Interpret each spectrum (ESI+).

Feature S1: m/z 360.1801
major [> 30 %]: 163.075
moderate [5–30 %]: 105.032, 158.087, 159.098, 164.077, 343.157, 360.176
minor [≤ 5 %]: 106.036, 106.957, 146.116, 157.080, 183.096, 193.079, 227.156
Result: The ion is C20H26NO5+. (p = 0.93). Observed at 57 s.
Fragment ions: 163.075 C10H11O2+; 360.176 C20H26NO5+ precursor

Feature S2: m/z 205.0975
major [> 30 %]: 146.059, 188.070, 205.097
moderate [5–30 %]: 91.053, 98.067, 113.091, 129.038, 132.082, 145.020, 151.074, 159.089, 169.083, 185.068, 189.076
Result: The ion is C11H13N2O2+. (p = 1.00). Observed at 81 s.
Fragment ions: 91.053 C7H7+; 146.059 C9H8NO+ loss of C2H5NO; 151.074 C9H11O2+ loss of C2H2N2; 188.070 C11H10NO2+ loss of NH3; 205.097 C11H13N2O2+ precursor
Chance of each structure for C11H12N2O2 [M+H]+: Tryptophan, NC(Cc1c[nH]c2ccccc12)C(=O)O, p=0.24; not listed, p=0.76

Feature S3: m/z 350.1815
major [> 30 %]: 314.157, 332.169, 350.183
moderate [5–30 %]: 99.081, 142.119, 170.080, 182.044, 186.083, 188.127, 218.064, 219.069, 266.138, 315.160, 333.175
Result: Tentative composition C15H28NO8+. (p = 0.81). Observed at 120 s.
Fragment ions: 170.080 C8H12NO3+; 182.044 C8H8NO4+; 188.127 C9H18NO3+; 218.064 C8H12NO6+; 266.138 C14H20NO4+ loss of CH8O4; 314.157 C15H24NO6+ loss of 2 H2O; 332.169 C15H26NO7+ loss of H2O; 350.183 C15H28NO8+ precursor

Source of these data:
Organism: Homo sapiens
Mass spectrometer: maXis
Preparation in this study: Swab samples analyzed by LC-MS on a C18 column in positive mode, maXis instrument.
Method: C18 column, positive mode, maXis
Material: swab, mouth
Dataset: Surferbiome London
Repository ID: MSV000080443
